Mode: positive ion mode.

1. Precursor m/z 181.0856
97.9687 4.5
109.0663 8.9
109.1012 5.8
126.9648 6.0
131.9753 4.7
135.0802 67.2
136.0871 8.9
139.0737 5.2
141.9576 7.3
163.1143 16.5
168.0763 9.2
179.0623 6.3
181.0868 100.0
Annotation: Ion C10H13O3+, likely [M+H]+ of C10H12O3; structure open. (p = 0.95). RT = 316 s.
Peak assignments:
- 181.0868 = C10H13O3+ (precursor)
- 135.0802 = C9H11O+ loss of CH2O2
- 109.1012 = C8H13+ loss of C2O3
Chance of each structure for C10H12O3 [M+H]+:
- Ethyl (R)-(-)-mandelate, CCOC(=O)C(O)c1ccccc1 0.11
- none of these 0.89

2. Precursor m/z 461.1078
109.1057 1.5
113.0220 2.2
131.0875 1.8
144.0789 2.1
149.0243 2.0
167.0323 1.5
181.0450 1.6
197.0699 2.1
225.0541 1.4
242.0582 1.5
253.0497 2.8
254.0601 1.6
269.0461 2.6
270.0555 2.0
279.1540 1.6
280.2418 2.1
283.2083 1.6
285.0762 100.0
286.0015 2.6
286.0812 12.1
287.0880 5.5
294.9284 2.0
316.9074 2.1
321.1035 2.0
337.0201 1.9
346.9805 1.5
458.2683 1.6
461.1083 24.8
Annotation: The ion is C22H21O11+. (p = 0.95). RT = 318 s.
Peak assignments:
- 461.1083 = C22H21O11+ (precursor)
- 285.0762 = C16H13O5+ loss of C6H8O6

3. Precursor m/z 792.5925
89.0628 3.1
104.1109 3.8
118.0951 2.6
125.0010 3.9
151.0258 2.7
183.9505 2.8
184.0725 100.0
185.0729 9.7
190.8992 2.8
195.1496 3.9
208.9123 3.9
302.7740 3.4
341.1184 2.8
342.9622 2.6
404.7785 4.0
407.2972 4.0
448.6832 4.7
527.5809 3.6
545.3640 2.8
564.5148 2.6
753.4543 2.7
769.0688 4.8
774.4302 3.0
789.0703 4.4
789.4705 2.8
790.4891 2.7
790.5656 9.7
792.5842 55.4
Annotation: Lipid: PC O-38:6 (C46H82NO7P, [M+H]+). RT = 689 s.
Peak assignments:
- 792.5842 = C46H83NO7P+ (precursor)
- 184.0725 = C5H15NO4P+

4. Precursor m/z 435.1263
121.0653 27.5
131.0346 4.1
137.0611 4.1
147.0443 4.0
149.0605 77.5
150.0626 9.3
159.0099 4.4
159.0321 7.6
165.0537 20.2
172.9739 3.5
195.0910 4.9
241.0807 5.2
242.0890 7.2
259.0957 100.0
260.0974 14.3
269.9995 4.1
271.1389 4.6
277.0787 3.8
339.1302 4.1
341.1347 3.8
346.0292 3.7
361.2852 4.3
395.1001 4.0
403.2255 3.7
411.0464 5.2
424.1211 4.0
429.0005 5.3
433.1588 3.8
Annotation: Ion C21H23O10+, likely [M+H]+ of C21H22O10; structure open. (p = 0.94). RT = 290 s.
Peak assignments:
- 259.0957 = C15H15O4+ loss of C6H8O6
- 165.0537 = C9H9O3+
- 149.0605 = C9H9O2+
- 131.0346 = C5H7O4+
- 121.0653 = C8H9O+
Chance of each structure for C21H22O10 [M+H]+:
- CC(C(=O)c1ccc(OC2OC(C(=O)O)C(O)C(O)C2O)cc1O)c1ccc(O)cc1 0.21
- O=C(CCc1ccccc1O)c1cc(OC2OC(C(=O)O)C(O)C(O)C2O)ccc1O 0.06
- O=C(CCc1ccccc1O)c1cc(O)ccc1OC1OC(C(=O)O)C(O)C(O)C1O 0.04
- none of these 0.69

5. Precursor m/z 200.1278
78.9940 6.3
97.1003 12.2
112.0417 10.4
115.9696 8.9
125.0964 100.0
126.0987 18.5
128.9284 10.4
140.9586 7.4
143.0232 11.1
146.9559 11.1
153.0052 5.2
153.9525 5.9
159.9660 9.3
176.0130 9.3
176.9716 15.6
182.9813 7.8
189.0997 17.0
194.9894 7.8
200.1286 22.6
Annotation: The ion is C10H18NO3+. (p = 0.91). RT = 310 s.
Peak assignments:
- 200.1286 = C10H18NO3+ (precursor)
- 125.0964 = C8H13O+ loss of C2H5NO2
- 97.1003 = C7H13+ loss of C3H5NO3

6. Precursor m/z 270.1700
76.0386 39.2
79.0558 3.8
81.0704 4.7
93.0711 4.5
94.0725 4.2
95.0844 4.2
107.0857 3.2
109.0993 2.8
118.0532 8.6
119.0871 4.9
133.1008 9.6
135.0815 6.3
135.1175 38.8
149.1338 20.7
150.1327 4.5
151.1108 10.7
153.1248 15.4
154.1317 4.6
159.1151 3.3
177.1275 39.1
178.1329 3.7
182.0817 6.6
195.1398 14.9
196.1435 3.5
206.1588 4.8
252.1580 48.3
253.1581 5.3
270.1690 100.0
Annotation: Ion C14H24NO4+, likely [M+H]+ of C14H23NO4; structure open. (p = 0.87). RT = 270 s.
Peak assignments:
- 270.1690 = C14H24NO4+ (precursor)
- 252.1580 = C14H22NO3+ loss of H2O
- 182.0817 = C9H12NO3+ loss of C5H12O
- 177.1275 = C12H17O+ loss of C2H7NO3
- 151.1108 = C10H15O+ loss of C4H9NO3
- 149.1338 = C11H17+ loss of C3H7NO4
- 135.1175 = C10H15+ loss of C4H9NO4
- 135.0815 = C9H11O+ loss of C5H13NO3
- 133.1008 = C10H13+ loss of C4H11NO4
- 107.0857 = C8H11+ loss of C6H13NO4
- 95.0844 = C7H11+ loss of C7H13NO4
- 93.0711 = C7H9+ loss of C7H15NO4
- 81.0704 = C6H9+ loss of C8H15NO4
- 76.0386 = C2H6NO2+ loss of C12H18O2

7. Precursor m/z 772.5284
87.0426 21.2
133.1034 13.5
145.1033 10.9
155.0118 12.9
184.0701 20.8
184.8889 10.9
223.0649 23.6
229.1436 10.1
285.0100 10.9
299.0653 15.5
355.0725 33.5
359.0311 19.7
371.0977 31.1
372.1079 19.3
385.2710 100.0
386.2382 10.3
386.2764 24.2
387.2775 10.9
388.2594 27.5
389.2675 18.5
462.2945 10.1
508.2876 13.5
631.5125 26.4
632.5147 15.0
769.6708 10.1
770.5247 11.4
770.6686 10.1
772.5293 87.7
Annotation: The ion is C45H75NO7P+. (p = 0.98). RT = 768 s.
Peak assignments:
- 772.5293 = C45H75NO7P+ (precursor)
- 632.5147 = C39H71NO3P+ loss of C6H4O4
- 631.5125 = C43H67O3+ loss of C2H8NO4P
- 462.2945 = C23H45NO6P+
- 389.2675 = C24H37O4+
- 388.2594 = C20H39NO4P+
- 229.1436 = C12H21O4+

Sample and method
Species: Mus musculus
Instrument: Bruker impact HD (Q-TOF)
Preparation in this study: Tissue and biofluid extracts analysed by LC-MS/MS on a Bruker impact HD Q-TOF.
Sample metadata: treatment: poly(I:C) (maternal immune stimulation); time: embryonic day 17.5; material: urine
Study: Maternal and fetal metabolites during MIA (mouse) E17.5
